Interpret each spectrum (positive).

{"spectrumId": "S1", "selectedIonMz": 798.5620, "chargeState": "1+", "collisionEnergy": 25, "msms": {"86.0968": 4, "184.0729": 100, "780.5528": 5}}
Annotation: [M+H]+ of PC 36:4;O, C44H80NO9P. Estimated probability 0.98. RT 6.5 min.
Peak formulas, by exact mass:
  86.0968 = C5H12N+
  184.0729 = C5H15NO4P+
  780.5528 = C44H79NO8P+ (loss of H2O)

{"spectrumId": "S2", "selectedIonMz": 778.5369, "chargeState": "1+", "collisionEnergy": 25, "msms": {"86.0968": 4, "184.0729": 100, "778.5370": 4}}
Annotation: C44H77NO8P+; most likely C44H76NO8P as [M+H]+. No structure assigned. Class: Glycerophospholipids. Estimated probability 0.97. RT 6.5 min.
Peak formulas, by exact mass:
  86.0968 = C5H12N+
  184.0729 = C5H15NO4P+
  778.5370 = C44H77NO8P+ (precursor)

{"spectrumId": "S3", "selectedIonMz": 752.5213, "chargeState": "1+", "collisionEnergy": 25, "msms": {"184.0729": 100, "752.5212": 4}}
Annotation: [M+H]+ of PC 34:5, C42H74NO8P. Estimated probability 0.99. RT 6.6 min.
Peak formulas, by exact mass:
  184.0729 = C5H15NO4P+
  752.5212 = C42H75NO8P+ (precursor)

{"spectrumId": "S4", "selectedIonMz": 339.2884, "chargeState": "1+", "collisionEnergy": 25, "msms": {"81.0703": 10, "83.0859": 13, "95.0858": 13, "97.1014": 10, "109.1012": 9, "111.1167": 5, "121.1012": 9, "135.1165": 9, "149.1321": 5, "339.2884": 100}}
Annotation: Composition C21H39O3+; not identified further. Class: Glycerolipids. Estimated probability 1.00. RT 6.9 min.
Peak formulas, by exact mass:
  81.0703 = C6H9+
  83.0859 = C6H11+
  95.0858 = C7H11+
  97.1014 = C7H13+
  109.1012 = C8H13+
  111.1167 = C8H15+
  121.1012 = C9H13+
  135.1165 = C10H15+
  149.1321 = C11H17+
  339.2884 = C21H39O3+ (precursor)

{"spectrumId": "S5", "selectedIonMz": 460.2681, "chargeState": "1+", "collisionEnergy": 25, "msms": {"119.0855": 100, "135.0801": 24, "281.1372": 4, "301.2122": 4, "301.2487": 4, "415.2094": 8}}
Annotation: No annotation. RT 6.9 min.

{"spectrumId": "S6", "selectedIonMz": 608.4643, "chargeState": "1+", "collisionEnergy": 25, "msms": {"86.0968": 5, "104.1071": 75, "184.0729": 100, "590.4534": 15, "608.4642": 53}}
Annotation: lysophosphatidylcholine; LPC 24:0; C32H66NO7P; [M+H]+. RT 6.9 min.
Peak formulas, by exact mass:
  86.0968 = C5H12N+
  104.1071 = C5H14NO+
  184.0729 = C5H15NO4P+
  590.4534 = C32H65NO6P+ (loss of H2O)
  608.4642 = C32H67NO7P+ (precursor)

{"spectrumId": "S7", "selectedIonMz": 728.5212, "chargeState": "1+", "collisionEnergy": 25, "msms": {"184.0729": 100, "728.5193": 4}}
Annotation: [M+H]+ of PC 32:3, C40H74NO8P. Estimated probability 0.97. RT 7.0 min.
Peak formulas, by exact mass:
  184.0729 = C5H15NO4P+
  728.5193 = C40H75NO8P+ (precursor)

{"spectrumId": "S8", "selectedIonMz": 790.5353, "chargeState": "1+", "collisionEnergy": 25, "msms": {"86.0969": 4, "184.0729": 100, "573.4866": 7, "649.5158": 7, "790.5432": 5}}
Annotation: Composition C45H77NO8P+; not identified further. Class: Glycerophospholipids. Estimated probability 1.00. RT 7.0 min.
Peak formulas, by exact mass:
  86.0969 = C5H12N+
  184.0729 = C5H15NO4P+
  573.4866 = C37H65O4+
  790.5432 = C45H77NO8P+ (precursor)

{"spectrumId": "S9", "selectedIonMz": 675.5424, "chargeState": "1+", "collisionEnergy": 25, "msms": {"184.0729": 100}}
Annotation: C37H76N2O6P+; most likely C37H75N2O6P as [M+H]+. No structure assigned. Estimated probability 0.96. RT 7.1 min.
Peak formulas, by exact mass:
  184.0729 = C5H15NO4P+

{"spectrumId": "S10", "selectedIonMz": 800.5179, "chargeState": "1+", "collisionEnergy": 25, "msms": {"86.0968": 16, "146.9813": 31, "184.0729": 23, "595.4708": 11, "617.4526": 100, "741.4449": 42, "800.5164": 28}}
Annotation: C44H76NNaO8P+; most likely C44H76NO8P as [M+Na]+. No structure assigned. Class: Glycerophospholipids. Estimated probability 0.92. RT 7.1 min.
Peak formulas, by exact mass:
  86.0968 = C5H12N+
  146.9813 = C2H5NaO4P+
  741.4449 = C41H67NaO8P+ (loss of C3H9N)
  800.5164 = C44H76NNaO8P+ (precursor)

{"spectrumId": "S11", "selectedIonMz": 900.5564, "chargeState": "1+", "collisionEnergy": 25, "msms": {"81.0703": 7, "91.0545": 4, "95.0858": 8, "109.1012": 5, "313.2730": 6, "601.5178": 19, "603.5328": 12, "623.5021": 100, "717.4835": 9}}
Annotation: Lipid: PI 38:6 (C47H79O13P, [M+NH4]+). RT 7.1 min.
Peak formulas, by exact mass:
  81.0703 = C6H9+
  91.0545 = C7H7+
  95.0858 = C7H11+
  109.1012 = C8H13+
  313.2730 = C19H37O3+
  601.5178 = C39H69O4+
  603.5328 = C39H71O4+

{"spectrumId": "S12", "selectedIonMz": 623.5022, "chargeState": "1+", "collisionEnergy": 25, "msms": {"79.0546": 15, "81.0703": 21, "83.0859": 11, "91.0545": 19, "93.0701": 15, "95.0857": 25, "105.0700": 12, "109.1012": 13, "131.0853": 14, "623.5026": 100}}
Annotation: C41H67O4+; most likely C41H68O5 as [M+H-H2O]+. No structure assigned. Class: Glycerolipids. Estimated probability 0.94. RT 7.1 min.
Peak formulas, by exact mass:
  79.0546 = C6H7+
  81.0703 = C6H9+
  83.0859 = C6H11+
  91.0545 = C7H7+
  93.0701 = C7H9+
  95.0857 = C7H11+
  105.0700 = C8H9+
  109.1012 = C8H13+
  131.0853 = C10H11+
  623.5026 = C41H67O4+ (precursor)

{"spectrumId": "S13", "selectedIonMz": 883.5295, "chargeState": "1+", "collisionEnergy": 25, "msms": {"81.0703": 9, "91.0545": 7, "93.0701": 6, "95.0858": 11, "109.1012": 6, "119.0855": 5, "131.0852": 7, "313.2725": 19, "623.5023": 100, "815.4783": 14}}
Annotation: [M+H]+ of PI 38:6, C47H79O13P. Estimated probability 0.96. RT 7.1 min.
Peak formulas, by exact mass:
  81.0703 = C6H9+
  91.0545 = C7H7+
  93.0701 = C7H9+
  95.0858 = C7H11+
  109.1012 = C8H13+
  119.0855 = C9H11+
  131.0852 = C10H11+

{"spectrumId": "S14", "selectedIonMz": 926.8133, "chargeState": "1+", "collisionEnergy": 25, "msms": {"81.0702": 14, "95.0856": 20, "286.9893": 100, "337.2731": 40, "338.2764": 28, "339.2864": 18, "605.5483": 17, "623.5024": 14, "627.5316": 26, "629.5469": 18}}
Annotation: triacylglycerol; TG 56:5; C59H104O6; [M+NH4]+. RT 7.1 min.
Peak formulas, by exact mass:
  81.0702 = C6H9+
  95.0856 = C7H11+
  337.2731 = C21H37O3+

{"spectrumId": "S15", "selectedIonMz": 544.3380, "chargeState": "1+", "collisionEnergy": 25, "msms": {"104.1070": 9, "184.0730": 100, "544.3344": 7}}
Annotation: [M+H]+ of LPC 20:4, C28H50NO7P (rule-based lipid annotation). RT 7.2 min.
Peak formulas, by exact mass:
  104.1070 = C5H14NO+
  184.0730 = C5H15NO4P+
  544.3344 = C28H51NO7P+ (precursor)

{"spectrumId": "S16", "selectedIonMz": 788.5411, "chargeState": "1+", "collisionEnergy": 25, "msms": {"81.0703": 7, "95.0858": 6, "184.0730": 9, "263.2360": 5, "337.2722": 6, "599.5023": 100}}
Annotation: Lipid: PG 36:4 (C42H75O10P, [M+NH4]+). RT 7.2 min.
Peak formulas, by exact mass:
  81.0703 = C6H9+
  95.0858 = C7H11+
  599.5023 = C39H67O4+

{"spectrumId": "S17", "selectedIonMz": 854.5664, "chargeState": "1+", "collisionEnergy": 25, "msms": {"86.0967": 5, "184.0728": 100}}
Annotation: [M+H]+ of PC 42:10, C50H80NO8P. Estimated probability 0.98. RT 7.3 min.
Peak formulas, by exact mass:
  86.0967 = C5H12N+
  184.0728 = C5H15NO4P+

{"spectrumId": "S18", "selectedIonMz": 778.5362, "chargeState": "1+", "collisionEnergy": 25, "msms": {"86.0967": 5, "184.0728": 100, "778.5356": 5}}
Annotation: C44H77NO8P+; most likely C44H76NO8P as [M+H]+. No structure assigned. Class: Glycerophospholipids. Estimated probability 0.97. RT 7.3 min.
Peak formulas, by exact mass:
  86.0967 = C5H12N+
  184.0728 = C5H15NO4P+
  778.5356 = C44H77NO8P+ (precursor)

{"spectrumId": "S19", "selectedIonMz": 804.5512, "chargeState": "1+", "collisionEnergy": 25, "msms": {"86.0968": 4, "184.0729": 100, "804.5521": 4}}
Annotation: C46H79NO8P+; most likely C46H78NO8P as [M+H]+. No structure assigned. Class: Glycerophospholipids. Estimated probability 0.98. RT 7.3 min.
Peak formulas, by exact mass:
  86.0968 = C5H12N+
  184.0729 = C5H15NO4P+
  804.5521 = C46H79NO8P+ (precursor)

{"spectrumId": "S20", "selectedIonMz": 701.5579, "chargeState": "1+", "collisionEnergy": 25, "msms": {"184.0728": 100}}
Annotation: C39H78N2O6P+; most likely C39H77N2O6P as [M+H]+. No structure assigned. Class: Sphingolipids. Estimated probability 1.00. RT 7.3 min.
Peak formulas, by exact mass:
  184.0728 = C5H15NO4P+

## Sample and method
Source: Mus musculus
Mass spectrometer: Thermo Q Exactive Plus Orbitrap
Treatment: 24 h fasting, no NAC
Genotype: wild type
Material: liver
Method: positive mode, reversed phase C18
Sample: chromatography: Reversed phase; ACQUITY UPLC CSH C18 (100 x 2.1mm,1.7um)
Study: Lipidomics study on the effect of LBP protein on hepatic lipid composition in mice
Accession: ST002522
